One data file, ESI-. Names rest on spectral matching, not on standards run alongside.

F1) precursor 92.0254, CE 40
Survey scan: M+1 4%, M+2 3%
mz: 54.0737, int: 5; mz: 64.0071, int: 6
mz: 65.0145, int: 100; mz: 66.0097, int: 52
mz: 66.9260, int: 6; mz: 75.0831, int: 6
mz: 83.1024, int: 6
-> Likely formula C4H3N3 ([M-H]-, ion C4H2N3-). RT = 1.3 min.
Annotated peaks: 65.0145 = C3HN2-

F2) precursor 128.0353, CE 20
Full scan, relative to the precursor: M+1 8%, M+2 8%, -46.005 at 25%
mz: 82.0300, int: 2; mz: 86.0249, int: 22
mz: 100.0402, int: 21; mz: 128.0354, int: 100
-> Composition C5H6NO3-; not identified further. RT = 1.4 min.
Annotated peaks: 128.0354 = C5H6NO3- precursor | 100.0402 = C4H6NO2- | 86.0249 = C3H4NO2- | 82.0300 = C4H4NO-

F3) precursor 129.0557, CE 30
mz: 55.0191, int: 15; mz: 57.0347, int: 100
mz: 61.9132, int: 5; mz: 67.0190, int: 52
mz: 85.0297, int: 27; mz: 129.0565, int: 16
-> Composition C6H9O3-; not identified further. RT = 1.6 min.
Annotated peaks: 129.0565 = C6H9O3- precursor | 85.0297 = C4H5O2- | 67.0190 = C4H3O- | 57.0347 = C3H5O- | 55.0191 = C3H3O-

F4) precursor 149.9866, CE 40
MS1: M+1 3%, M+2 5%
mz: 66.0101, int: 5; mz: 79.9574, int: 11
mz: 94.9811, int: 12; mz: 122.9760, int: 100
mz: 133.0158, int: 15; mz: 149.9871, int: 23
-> Likely formula C3H5NO4S ([M-H]-, ion C3H4NO4S-). RT = 1.6 min.
Annotated peaks: 149.9871 = C3H4NO4S- precursor | 122.9760 = C2H3O4S- | 94.9811 = CH3O3S-

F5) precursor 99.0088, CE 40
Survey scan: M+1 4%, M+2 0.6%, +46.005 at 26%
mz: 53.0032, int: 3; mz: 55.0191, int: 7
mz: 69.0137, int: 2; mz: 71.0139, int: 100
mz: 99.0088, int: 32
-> Composition C4H3O3-; not identified further. RT = 1.6 min.
Annotated peaks: 99.0088 = C4H3O3- precursor | 71.0139 = C3H3O2- | 55.0191 = C3H3O-

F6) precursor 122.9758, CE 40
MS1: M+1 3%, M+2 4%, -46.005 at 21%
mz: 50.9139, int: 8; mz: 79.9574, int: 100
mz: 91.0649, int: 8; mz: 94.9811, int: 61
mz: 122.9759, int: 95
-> Composition C2H3O4S-; not identified further. RT = 1.6 min.
Annotated peaks: 122.9759 = C2H3O4S- precursor | 94.9811 = CH3O3S-

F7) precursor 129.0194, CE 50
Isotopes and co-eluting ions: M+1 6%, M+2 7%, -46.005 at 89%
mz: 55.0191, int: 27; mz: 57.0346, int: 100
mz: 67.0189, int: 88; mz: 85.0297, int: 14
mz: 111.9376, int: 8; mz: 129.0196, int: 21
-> Composition C5H5O4-; not identified further. RT = 1.6 min.
Annotated peaks: 129.0196 = C5H5O4- precursor | 85.0297 = C4H5O2- | 67.0189 = C4H3O- | 57.0346 = C3H5O- | 55.0191 = C3H3O-

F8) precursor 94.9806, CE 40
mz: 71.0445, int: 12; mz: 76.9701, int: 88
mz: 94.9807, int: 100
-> Composition CH3O3S-; not identified further. Possibly formed in the source. RT = 1.6 min.
Annotated peaks: 94.9807 = CH3O3S- precursor | 76.9701 = CHO2S-

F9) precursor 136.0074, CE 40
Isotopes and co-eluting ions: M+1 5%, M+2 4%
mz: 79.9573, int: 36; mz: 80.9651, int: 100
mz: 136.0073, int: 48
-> Likely formula C3H7NO3S ([M-H]-, ion C3H6NO3S-). RT = 1.7 min.
Candidates for C3H7NO3S [M-H]-, with the chance of each: 3-iminopropane-1-sulfonic acid, N=CCCS(=O)(=O)O: 17% | (ethenylamino)methanesulfonic acid, C=CNCS(=O)(=O)O: 17% | 1-aminoprop-2-ene-1-sulfonic acid, C=CC(N)S(=O)(=O)O: 6% | none of these: 60%
Annotated peaks: 136.0073 = C3H6NO3S- precursor | 80.9651 = HO3S-

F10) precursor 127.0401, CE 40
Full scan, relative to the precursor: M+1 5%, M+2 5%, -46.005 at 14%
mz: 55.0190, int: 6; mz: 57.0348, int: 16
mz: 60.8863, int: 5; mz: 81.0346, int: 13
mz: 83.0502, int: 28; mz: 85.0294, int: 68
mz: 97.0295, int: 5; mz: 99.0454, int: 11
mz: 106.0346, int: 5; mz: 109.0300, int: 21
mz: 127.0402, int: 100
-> Composition C6H7O3-; not identified further. RT = 1.8 min.
Annotated peaks: 127.0402 = C6H7O3- precursor | 109.0300 = C6H5O2- | 99.0454 = C5H7O2- | 97.0295 = C5H5O2- | 85.0294 = C4H5O2- | 83.0502 = C5H7O- | 81.0346 = C5H5O- | 57.0348 = C3H5O- | 55.0190 = C3H3O-

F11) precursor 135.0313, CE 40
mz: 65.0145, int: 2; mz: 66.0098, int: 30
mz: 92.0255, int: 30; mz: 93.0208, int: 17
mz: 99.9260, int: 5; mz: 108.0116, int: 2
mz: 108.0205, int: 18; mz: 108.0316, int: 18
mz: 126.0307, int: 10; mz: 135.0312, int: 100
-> Composition C5H3N4O-; not identified further. RT = 1.8 min.
Annotated peaks: 135.0312 = C5H3N4O- precursor | 108.0205 = C4H2N3O- | 92.0255 = C4H2N3- | 65.0145 = C3HN2-

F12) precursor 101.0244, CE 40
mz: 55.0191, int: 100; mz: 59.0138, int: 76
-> Composition C4H5O3-; not identified further. RT = 1.8 min.
Annotated peaks: 59.0138 = C2H3O2- | 55.0191 = C3H3O-

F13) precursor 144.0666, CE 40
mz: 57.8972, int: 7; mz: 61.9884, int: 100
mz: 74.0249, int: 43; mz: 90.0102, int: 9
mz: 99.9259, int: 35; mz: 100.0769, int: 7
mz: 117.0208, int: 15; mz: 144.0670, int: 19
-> Composition C6H10NO3-; not identified further. RT = 1.9 min.
Annotated peaks: 144.0670 = C6H10NO3- precursor | 100.0769 = C5H10NO- | 74.0249 = C2H4NO2-

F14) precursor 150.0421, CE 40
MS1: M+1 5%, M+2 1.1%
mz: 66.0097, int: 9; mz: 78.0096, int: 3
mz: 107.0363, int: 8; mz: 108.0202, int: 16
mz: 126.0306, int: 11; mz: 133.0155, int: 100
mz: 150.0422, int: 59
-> guanine, C5H5N5O, [M-H]-, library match (level 2). SMILES Nc1nc(=O)c2[nH]cnc2[nH]1. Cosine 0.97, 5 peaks. RT = 2.0 min.
Annotated peaks: 150.0422 = C5H4N5O- precursor | 108.0202 = C4H2N3O- | 107.0363 = C4H3N4- | 78.0096 = C3N3-

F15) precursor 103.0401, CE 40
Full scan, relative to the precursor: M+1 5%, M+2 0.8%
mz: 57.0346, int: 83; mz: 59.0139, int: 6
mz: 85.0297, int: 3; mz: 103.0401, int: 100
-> Composition C4H7O3-; not identified further. RT = 2.1 min.
Annotated peaks: 103.0401 = C4H7O3- precursor | 59.0139 = C2H3O2- | 57.0346 = C3H5O-

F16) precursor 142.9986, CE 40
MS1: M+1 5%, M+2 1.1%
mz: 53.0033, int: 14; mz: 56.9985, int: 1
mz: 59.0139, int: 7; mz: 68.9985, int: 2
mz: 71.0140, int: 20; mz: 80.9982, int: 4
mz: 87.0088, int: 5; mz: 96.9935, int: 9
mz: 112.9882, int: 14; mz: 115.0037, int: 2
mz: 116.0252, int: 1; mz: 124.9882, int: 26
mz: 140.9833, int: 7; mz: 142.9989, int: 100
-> Composition C5H3O5-; not identified further. RT = 2.1 min.
Annotated peaks: 142.9989 = C5H3O5- precursor | 115.0037 = C4H3O4- | 112.9882 = C4HO4- | 96.9935 = C4HO3- | 87.0088 = C3H3O3- | 80.9982 = C4HO2- | 71.0140 = C3H3O2- | 68.9985 = C3HO2- | 59.0139 = C2H3O2- | 56.9985 = C2HO2- | 53.0033 = C3HO-

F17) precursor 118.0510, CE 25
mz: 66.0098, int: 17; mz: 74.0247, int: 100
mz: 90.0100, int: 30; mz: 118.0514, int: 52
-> Composition C4H8NO3-; not identified further. Likely class: Carboxylic acids and derivatives. RT = 2.1 min.
Annotated peaks: 118.0514 = C4H8NO3- precursor | 74.0247 = C2H4NO2-

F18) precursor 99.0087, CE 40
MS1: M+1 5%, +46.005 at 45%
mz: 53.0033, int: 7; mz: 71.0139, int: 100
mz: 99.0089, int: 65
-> Composition C4H3O3-; not identified further. RT = 2.1 min.
Annotated peaks: 99.0089 = C4H3O3- precursor | 71.0139 = C3H3O2- | 53.0033 = C3HO-

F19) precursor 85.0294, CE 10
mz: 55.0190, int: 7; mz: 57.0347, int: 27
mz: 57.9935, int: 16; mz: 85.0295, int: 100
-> Likely formula C4H6O2 ([M-H]-, ion C4H5O2-). RT = 2.1 min.
Candidates for C4H6O2 [M-H]-, with the chance of each: Methacrylic acid, C=C(C)C(=O)O: 32% | Crotonic acid, CC=CC(=O)O: 14% | none of these: 54%
Annotated peaks: 85.0295 = C4H5O2- precursor | 57.0347 = C3H5O- | 55.0190 = C3H3O-

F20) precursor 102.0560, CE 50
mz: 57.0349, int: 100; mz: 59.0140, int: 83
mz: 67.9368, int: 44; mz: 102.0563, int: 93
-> Likely formula C4H9NO2 ([M-H]-, ion C4H8NO2-). RT = 2.1 min.
Annotated peaks: 102.0563 = C4H8NO2- precursor | 59.0140 = C2H3O2- | 57.0349 = C3H5O-

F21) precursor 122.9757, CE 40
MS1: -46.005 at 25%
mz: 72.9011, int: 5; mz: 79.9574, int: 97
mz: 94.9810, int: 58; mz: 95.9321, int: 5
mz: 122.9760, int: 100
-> Composition C2H3O4S-; not identified further. RT = 2.1 min.
Annotated peaks: 122.9760 = C2H3O4S- precursor | 94.9810 = CH3O3S-

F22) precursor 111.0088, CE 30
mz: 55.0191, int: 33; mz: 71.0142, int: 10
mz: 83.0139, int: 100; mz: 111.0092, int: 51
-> Likely formula C5H4O3 ([M-H]-, ion C5H3O3-). RT = 2.2 min.
Candidates for C5H4O3 [M-H]-, with the chance of each: 3-hydroxy-2H-pyran-2-one, O=c1occcc1O: 33% | 3-Hydroxy-4H-pyran-4-one, O=c1ccocc1O: 5% | none of these: 62%
Annotated peaks: 111.0092 = C5H3O3- precursor | 83.0139 = C4H3O2- | 55.0191 = C3H3O-

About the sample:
MS platform: Thermo Orbitrap Exploris 120
This injection: run type: pooled QC; chromatography: HILIC; Premier ZHILIC column (2.1 × 100 mm, 1.7 μm); material: Colon
Dataset: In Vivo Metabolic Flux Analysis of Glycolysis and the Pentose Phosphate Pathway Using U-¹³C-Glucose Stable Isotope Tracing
